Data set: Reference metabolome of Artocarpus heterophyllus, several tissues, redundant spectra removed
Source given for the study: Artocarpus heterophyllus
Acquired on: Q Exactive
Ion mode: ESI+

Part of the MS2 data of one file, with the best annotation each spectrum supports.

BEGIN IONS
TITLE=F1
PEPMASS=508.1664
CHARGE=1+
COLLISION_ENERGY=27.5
69.0342 35
85.0290 111 C4H5O2+
127.0392 34
148.0393 314 C8H6NO2+
166.0500 858 C8H8NO3+
184.0605 999 C8H10NO4+
346.1131 135 C14H20NO9+ (C6H10O5 lost)
END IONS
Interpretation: C20H30NO14+; most likely C20H29NO14 as [M+H]+. No structure assigned.

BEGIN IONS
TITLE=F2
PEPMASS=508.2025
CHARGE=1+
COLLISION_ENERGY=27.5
71.0499 206 C4H7O+
85.0291 198 C4H5O2+
89.0603 999 C4H9O2+
97.0289 448 C5H5O2+
109.0287 151 C6H5O2+
127.0390 166 C6H7O3+
145.0497 137 C6H9O4+
153.0546 259 C8H9O3+
177.0546 275 C10H9O3+
219.0652 153 C12H11O4+
END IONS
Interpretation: Ion formula C21H34NO13+; adduct and structure open.

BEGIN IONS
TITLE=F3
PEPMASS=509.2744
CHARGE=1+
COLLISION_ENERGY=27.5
55.0551 857 C4H7+
67.0550 936 C5H7+
69.0343 775 C4H5O+
79.0549 999 C6H7+
81.0341 996 C5H5O+
81.0705 828 C6H9+
91.0547 694 C7H7+
97.1016 570 C7H13+
189.1120 640 C9H17O4+
291.1956 636 C18H27O3+
END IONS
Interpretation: Ion formula C27H41O9+; adduct and structure open.

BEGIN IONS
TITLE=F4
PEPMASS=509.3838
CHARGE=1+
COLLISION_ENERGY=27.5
55.0551 461 C4H7+
67.0551 999 C5H7+
69.0707 392 C5H9+
79.0550 341 C6H7+
81.0707 685 C6H9+
93.0703 340 C7H9+
95.0861 551 C7H11+
97.1017 314 C7H13+
109.1016 452 C8H13+
491.3745 347 C30H51O5+ (H2O lost)
END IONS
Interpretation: C30H53O6+; most likely C30H52O6 as [M+H]+. No structure assigned.

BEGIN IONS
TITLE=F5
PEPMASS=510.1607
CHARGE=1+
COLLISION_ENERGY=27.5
81.0342 80 C5H5O+
97.0289 69 C5H5O2+
99.0445 44 C5H7O2+
127.0392 37
136.0394 999 C7H6NO2+
153.0545 90 C8H9O3+
154.0499 356 C7H8NO3+
227.1641 41 C13H23O3+
280.0815 163 C13H14NO6+
298.0923 94 C13H16NO7+
END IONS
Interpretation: Ion formula probably C23H28NO12+.

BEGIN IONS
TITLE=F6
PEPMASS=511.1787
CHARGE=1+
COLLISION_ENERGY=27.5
67.0549 17 C5H7+
93.0706 18 C7H9+
105.0702 17 C8H9+
127.0372 22 C4H8NaO3+
185.0423 17 C6H10NaO5+
201.0528 18 C10H10NaO3+
216.0759 93 C11H13NaO3+•
217.0836 39 C11H14NaO3+
317.0843 225 C11H18NaO9+ (C11H14O3 lost)
511.1788 999 precursor
END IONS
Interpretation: C22H32NaO12+; most likely C22H32O12 as [M+Na]+. No structure assigned.
Candidates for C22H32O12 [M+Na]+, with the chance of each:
- C=CCc1cc(OC)c(OC2OC(COC3OCC(O)(CO)C3O)C(O)C(O)C2O)c(OC)c1 (in silico) (0.15)
- CC=Cc1cc(OC)c(OC2OC(COC3OCC(O)C(O)C3O)C(O)C(O)C2O)c(OC)c1 (0.08)
- other (0.77)

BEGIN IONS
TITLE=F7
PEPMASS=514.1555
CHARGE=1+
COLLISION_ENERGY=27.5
85.0291 93 C4H5O2+
97.0289 57 C5H5O2+
99.0445 49 C5H7O2+
103.0394 86 C4H7O3+
127.0392 100 C6H7O3+
128.0497 66 C9H6N+
145.0497 52 C6H9O4+
146.0600 999 C9H8NO+
190.0497 132 C10H8NO3+
208.0603 57 C10H10NO4+
END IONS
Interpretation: Ion formula probably C22H28NO13+.

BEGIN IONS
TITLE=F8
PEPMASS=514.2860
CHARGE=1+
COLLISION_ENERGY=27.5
67.0550 167 C5H7+
81.0342 999 C5H5O+
83.0862 210 C6H11+
85.0292 231 C4H5O2+
95.0495 311 C6H7O+
97.0290 156 C5H5O2+
175.1124 175 C12H15O+
193.1225 902 C12H17O2+
267.1589 619 C15H23O4+
285.1695 850
END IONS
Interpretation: C22H44NO12+; most likely C22H40O12 as [M+NH4]+. No structure assigned.

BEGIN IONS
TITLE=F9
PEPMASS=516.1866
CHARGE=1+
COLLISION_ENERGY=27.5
69.0343 41 C4H5O+
85.0291 99 C4H5O2+
96.0449 999 C5H6NO+
97.0289 46 C5H5O2+
125.0235 37
259.0965 41 C15H15O4+
354.1335 197 C20H20NO5+ (C6H10O5 lost)
END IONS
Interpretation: Precursor ion composition C26H30NO10+; no structure assigned.

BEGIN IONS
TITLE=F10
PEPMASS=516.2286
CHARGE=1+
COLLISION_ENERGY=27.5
59.0501 251 C3H7O+
69.0343 490 C4H5O+
85.0291 999 C4H5O2+
87.0084 393 C3H3O3+
97.0290 470 C5H5O2+
105.0187 706 C3H5O4+
109.0288 311 C6H5O2+
127.0392 725 C6H7O3+
145.0496 304 C6H9O4+
231.0501 257 C9H11O7+
END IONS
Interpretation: C20H38NO14+; most likely C20H34O14 as [M+NH4]+. No structure assigned.

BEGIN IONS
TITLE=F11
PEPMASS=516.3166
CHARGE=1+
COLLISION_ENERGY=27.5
55.0551 698 C4H7+
67.0551 999 C5H7+
79.0550 286 C6H7+
81.0706 333 C6H9+
83.0862 295 C6H11+
97.1017 465 C7H13+
109.1016 713 C8H13+
125.0963 477 C8H13O+
163.1118 289 C11H15O+
173.1174 569 C9H17O3+
END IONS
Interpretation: C26H46NO9+; most likely C26H42O9 as [M+NH4]+. No structure assigned.
Candidates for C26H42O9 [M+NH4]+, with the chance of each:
- Pseudomonic acid D, CC(=CC(=O)OCCCCC=CCCC(=O)O)CC1OCC(CC2OC2C(C)C(C)O)C(O)C1O (0.24)
- other (0.76)

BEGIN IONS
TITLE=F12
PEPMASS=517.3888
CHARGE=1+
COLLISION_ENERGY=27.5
67.0550 470 C5H7+
79.0549 357 C6H7+
81.0706 532 C6H9+
91.0548 283 C7H7+
93.0704 455 C7H9+
95.0861 386 C7H11+
105.0703 363 C8H9+
107.0860 270 C8H11+
119.0859 325 C9H11+
517.3889 999 precursor
END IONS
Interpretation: Ion formula C32H53O5+; adduct and structure open.
